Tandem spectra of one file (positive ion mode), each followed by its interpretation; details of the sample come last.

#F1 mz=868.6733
large (> 40 %): 255.232 [C16H31O2+] 227.201 [C14H27O2+]
small (≤ 10 %): 207.998 184.073
Identity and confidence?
C46H94NO13+; most likely C46H90O13 as [M+NH4]+. No structure assigned. Class: Glycerolipids. Estimated probability 0.93. tR 2582 s.
Chance of each structure for C46H90O13 [M+NH4]+: 0.22 CCCCCCCCCCCCCC(=O)OCCOCCOCCOCCOCCOCCOCCOCCOCCOCCOC(=O)CCCCCCCCCCC (in silico); 0.78 other

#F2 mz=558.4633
large (> 40 %): 558.464 [precursor] 292.203 [C16H26N3O2+]
medium (10–40 %): 540.453 [C34H58N3O2+ (loss of H2O)]
small (≤ 10 %): 484.390 [C30H50N3O2+ (loss of C4H10O)] 209.129 [C11H17N2O2+] 475.390 474.406 218.129 208.144 293.186
Which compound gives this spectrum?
C34H60N3O3+; most likely C34H59N3O3 as [M+H]+. No structure assigned. Estimated probability 0.95. tR 2459 s.

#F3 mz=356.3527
large (> 40 %): 356.356 [precursor] 326.342 [C21H44NO+ (loss of CH2O)] 338.342 [C22H44NO+ (loss of H2O)]
medium (10–40 %): 286.010 294.316 [C20H40N+ (loss of C2H6O2)] 285.010 296.331 [C20H42N+ (loss of C2H4O2)] 313.329
small (≤ 10 %): 312.362 [C21H46N+ (loss of CO2)] 308.330 [C21H42N+ (loss of CH4O2)] 321.314 [C22H41O+ (loss of H2O + NH3)] 303.305 [C22H39+ (loss of 2 H2O + NH3)] 97.101 [C7H13+] 314.343 [C20H44NO+ (loss of C2H2O)] 268.297 268.000 313.364
Annotation?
C22H46NO2+; most likely C22H45NO2 as [M+H]+. No structure assigned. Estimated probability 0.95. tR 2681 s.

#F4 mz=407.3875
large (> 40 %): 123.117 [C9H15+] 113.060 [C6H9O2+] 109.101 [C8H13+] 137.133 [C10H17+] 151.148 [C11H19+] 95.086 [C7H11+] 155.107 [C9H15O2+]
medium (10–40 %): 137.096 [C9H13O+] 97.101 [C7H13+] 123.081 [C8H11O+] 111.117 [C8H15+] 141.091 [C8H13O2+] 151.112 [C10H15O+] 165.164 [C12H21+] 127.076 [C7H11O2+] 179.143 [C12H19O+] 389.380 [C27H49O+ (loss of H2O)] 169.122 [C10H17O2+] 294.248 165.127 [C11H17O+] 179.180 [C13H23+] 183.138 [C11H19O2+]
Identity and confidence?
C27H51O2+; most likely C27H50O2 as [M+H]+. No structure assigned. Estimated probability 0.91. tR 2847 s.
Chance of each structure for C27H50O2 [M+H]+: 0.07 CCCCCCCCCCCCCCCCCCCCCCC1=CC(C)OC1=O (in silico); 0.93 other

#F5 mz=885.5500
large (> 40 %): 625.519 369.280
medium (10–40 %): 617.453 [C34H66O7P+] 339.290 [C21H39O3+] 283.019 [C15H8O4P+] 731.541 313.253 [C22H33O+] 146.982 313.273 [C19H37O3+] 184.073 195.003 343.265 [C23H35O2+] 741.446
small (≤ 10 %): 595.470 269.227 [C20H29+] 284.023 305.245 [C20H33O2+] 287.234 295.241 387.296 793.494 [C40H74O13P+ (loss of C7H8)] 713.407
What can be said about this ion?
C47H82O13P+; most likely C47H81O13P as [M+H]+. No structure assigned. Class: Glycerophospholipids. Estimated probability 0.93. tR 2742 s.

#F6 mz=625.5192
large (> 40 %): 341.305 [C21H41O3+] 625.518 [precursor] 339.290 [C21H39O3+] 95.086 [C7H11+] 119.086 [C9H11+] 109.101 [C8H13+] 91.054 [C7H7+] 131.086 [C10H11+] 121.101 [C9H13+]
medium (10–40 %): 105.070 [C8H9+] 93.070 [C7H9+] 117.070 [C9H9+] 97.101 [C7H13+] 133.101 [C10H13+] 135.117 [C10H15+] 145.101 [C11H13+] 107.086 [C8H11+] 123.117 [C9H15+] 159.117 [C12H15+] 173.133 [C13H17+] 201.164 [C15H21+] 147.117 [C11H15+]
Which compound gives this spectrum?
Best ion formula, uncertain: C41H69O4+. Class: Glycerolipids. Estimated probability 0.74. tR 2853 s.

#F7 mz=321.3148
large (> 40 %): 321.316 [precursor]
medium (10–40 %): 303.305 [C22H39+ (loss of H2O)] 97.102 [C7H13+] 95.086 [C7H11+] 109.102 [C8H13+]
small (≤ 10 %): 111.117 [C8H15+] 135.117 [C10H15+] 123.117 [C9H15+] 121.102 [C9H13+] 149.133 [C11H17+] 137.133 [C10H17+] 163.148 [C12H19+] 125.133 [C9H17+] 151.149 [C11H19+] 191.180 [C14H23+] 177.164 [C13H21+] 205.195 [C15H25+] 107.086 [C8H11+] 219.211 [C16H27+] 111.081 [C7H11O+] 247.243 [C18H31+ (loss of C4H10O)] 233.227 [C17H29+ (loss of C5H12O)]
Which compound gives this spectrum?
The ion is C22H41O+. Class: Fatty Acyls. Estimated probability 1.00. tR 2523 s.

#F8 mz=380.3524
large (> 40 %): 270.316 [C18H40N+] 111.044 [C6H7O2+]
medium (10–40 %): 380.354 [precursor]
small (≤ 10 %): 352.358
Annotation?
C24H46NO2+; most likely C24H45NO2 as [M+H]+. No structure assigned. Estimated probability 0.92. tR 2377 s.
Chance of each structure for C24H45NO2 [M+H]+: 0.23 CCCCCCCCCCCCCCCCCCNCc1ccc(CO)o1 (in silico); 0.77 other

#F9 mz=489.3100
large (> 40 %): 377.188 [C21H30O4P+] 433.251 [C25H38O4P+ (loss of C4H8)]
medium (10–40 %): 321.126 [C17H22O4P+]
small (≤ 10 %): 489.314 [precursor]
What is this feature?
C29H46O4P+; most likely C29H45O4P as [M+H]+. No structure assigned. Estimated probability 0.92. tR 2248 s.
Chance of each structure for C29H45O4P [M+H]+: 0.24 bis(2,4-ditert-butylphenyl) methyl phosphate, COP(=O)(Oc1ccc(C(C)(C)C)cc1C(C)(C)C)Oc1ccc(C(C)(C)C)cc1C(C)(C)C; 0.76 other

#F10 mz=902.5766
large (> 40 %): 287.084
medium (10–40 %): 647.439 885.570
small (≤ 10 %): 639.640 [C45H83O+] 469.548 470.506 717.841 884.420 287.861 782.804 817.188 817.849 661.739 815.632 893.927 858.509 842.701 456.504 866.718 857.750 870.886 588.608
Best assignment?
[M+NH4]+ of PI 38:5, C47H81O13P. Another ion of the same compound would help confirm this. Estimated probability 0.91. tR 2737 s.

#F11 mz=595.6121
large (> 40 %): 298.310 [C19H40NO+]
medium (10–40 %): 227.201 [C14H27O2+] 255.232 [C16H31O2+]
small (≤ 10 %): 133.086 108.045 287.196 156.153 275.768 428.059 525.454 147.062 260.886
What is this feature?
The ion is C38H79N2O2+. Estimated probability 0.98. tR 2096 s.

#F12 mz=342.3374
large (> 40 %): 296.332 [C20H42N+ (loss of CH2O2)] 324.362 256.263 [C16H34NO+ (loss of C5H10O)] 298.311 [C19H40NO+ (loss of C2H4O)] 312.328 [C20H42NO+ (loss of CH2O)]
medium (10–40 %): 300.325 [C19H42NO+ (loss of C2H2O)] 282.317 [C19H40N+ (loss of C2H4O2)] 325.988 97.101 [C7H13+] 311.297 [C20H39O2+ (loss of CH5N)] 95.086 [C7H11+] 109.102 [C8H13+] 326.982 289.291 [C21H37+ (loss of 2 H2O + NH3)] 331.915 123.943
Which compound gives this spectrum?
C21H44NO2+; most likely C21H43NO2 as [M+H]+. No structure assigned. Estimated probability 0.91. tR 2386 s.
Chance of each structure for C21H43NO2 [M+H]+: 0.14 CCCCCCCCCCCCCCCNC(CC(C)C)C(=O)O; 0.09 CCCCCCCCCCCCCCCNC(C(=O)O)C(C)CC; 0.77 other

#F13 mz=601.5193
large (> 40 %): 601.520 [precursor] 95.086 [C7H11+] 109.101 [C8H13+]
medium (10–40 %): 93.070 [C7H9+] 121.101 [C9H13+] 107.086 [C8H11+] 163.148 [C12H19+] 123.117 [C9H15+] 135.117 [C10H15+] 97.101 [C7H13+] 239.237 [C16H31O+] 91.054 [C7H7+] 149.133 [C11H17+]
small (≤ 10 %): 105.070 [C8H9+] 137.132 [C10H17+] 133.101 [C10H13+] 119.086 [C9H11+] 147.117 [C11H15+] 111.117 [C8H15+] 161.133 [C12H17+] 289.253 [C20H33O+] 131.086 [C10H11+]
What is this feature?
C39H69O4+; most likely C39H70O5 as [M+H-H2O]+. No structure assigned. Class: Glycerolipids. Estimated probability 0.96. tR 2833 s.

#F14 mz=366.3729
large (> 40 %): 366.374 [precursor] 331.336 [C24H43+ (loss of H2O + NH3)]
medium (10–40 %): 97.101 [C7H13+] 349.347 [C24H45O+ (loss of NH3)] 111.117 [C8H15+] 135.117 [C10H15+] 95.086 [C7H11+] 114.091 [C6H12NO+] 149.133 [C11H17+] 109.101 [C8H13+] 128.107 [C7H14NO+] 121.101 [C9H13+] 163.148 [C12H19+] 123.117 [C9H15+] 100.076 [C5H10NO+] 142.123 [C8H16NO+] 125.096 [C8H13O+] 111.081 [C7H11O+] 156.138 [C9H18NO+] 139.112 [C9H15O+]
small (≤ 10 %): 170.154 [C10H20NO+] 177.164 [C13H21+]
Identity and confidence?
C24H48NO+; most likely C24H47NO as [M+H]+. No structure assigned. Class: Fatty Acyls. Estimated probability 0.98. tR 2804 s.

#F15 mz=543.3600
large (> 40 %): 431.235 [C25H36O4P+] 487.298 [C29H44O4P+ (loss of C4H8)]
medium (10–40 %): 543.361 [precursor]
small (≤ 10 %): 375.173 [C21H28O4P+] 469.287
Identity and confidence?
C33H52O4P+; most likely C33H51O4P as [M+H]+. No structure assigned. Estimated probability 0.91. tR 2278 s.

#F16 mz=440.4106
large (> 40 %): 440.410 [precursor] 340.322 [C21H42NO2+]
medium (10–40 %): 300.290 [C18H38NO2+] 283.264 [C18H35O2+]
small (≤ 10 %): 384.348 [C23H46NO3+ (loss of C4H8)] 123.117
Identity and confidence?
C27H54NO3+; most likely C27H53NO3 as [M+H]+. No structure assigned. Estimated probability 0.94. tR 2624 s.
Chance of each structure for C27H53NO3 [M+H]+: 0.20 CCCCCCCCCCCCCCCC(=O)OCCN1C(C)(C)CC(O)CC1(C)C (in silico); 0.80 other

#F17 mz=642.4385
large (> 40 %): 91.054 [C7H7+]
medium (10–40 %): 129.055 [C6H9O3+] 111.044 [C6H7O2+] 105.034 [C7H5O+]
small (≤ 10 %): 413.326 [C24H45O5+] 267.269 [C18H35O+] 329.361 328.356 109.102 171.081 111.117 201.090 251.090 95.086 340.323 106.907 97.028
What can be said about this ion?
C38H60NO7+; most likely C38H56O7 as [M+NH4]+. No structure assigned. Estimated probability 0.95. tR 2605 s.
Chance of each structure for C38H56O7 [M+NH4]+: 0.07 CCCCCCCCCCCCCCCCCC(=O)OCC(O)C1OC(c2ccccc2)OC2COC(c3ccccc3)OC21; 0.04 CC(C)CCCCCCCCCCCCCCC(=O)OCC(O)C1OC(c2ccccc2)OC2COC(c3ccccc3)OC21; 0.89 other

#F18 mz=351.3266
large (> 40 %): 137.133 [C10H17+] 109.101 [C8H13+] 123.117 [C9H15+] 183.138 [C11H19O2+] 95.086 [C7H11+] 351.326 [precursor] 333.316 [C23H41O+ (loss of H2O)] 151.148 [C11H19+]
medium (10–40 %): 97.101 [C7H13+] 111.117 [C8H15+] 179.180 [C13H23+] 113.060 [C6H9O2+] 165.164 [C12H21+] 207.174 [C14H23O+] 165.128 [C11H17O+] 179.143 [C12H19O+] 315.305 [C23H39+ (loss of 2 H2O)] 141.091 [C8H13O2+] 249.221 [C17H29O+] 221.190 [C15H25O+] 137.096 [C9H13O+] 189.164 [C14H21+]
Which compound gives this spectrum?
The ion is C23H43O2+. Estimated probability 0.98. tR 2050 s.

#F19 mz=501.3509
large (> 40 %): 389.225 [C23H34O3P+] 445.287 [C27H42O3P+ (loss of C4H8)]
small (≤ 10 %): 333.162 [C19H26O3P+] 501.348 [precursor] 123.117 [C9H15+]
Which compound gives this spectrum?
C31H50O3P+; most likely C31H49O3P as [M+H]+. No structure assigned. Class: Benzene and substituted derivatives. Estimated probability 0.97. tR 2644 s.

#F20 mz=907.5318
large (> 40 %): 283.019
medium (10–40 %): 647.502 625.520
small (≤ 10 %): 339.290 265.009 [C6H11NaO8P+] 203.052
Identity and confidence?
C47H81NaO13P+; most likely C47H81O13P as [M+Na]+. No structure assigned. Class: Glycerophospholipids. Estimated probability 0.98. tR 2739 s.

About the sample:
Organism: Homo sapiens
MS platform: LTQ Orbitrap Velos
Treatment: icMERS-CoV infection
Time: 12 h
Material: primary lung fibroblasts
Method: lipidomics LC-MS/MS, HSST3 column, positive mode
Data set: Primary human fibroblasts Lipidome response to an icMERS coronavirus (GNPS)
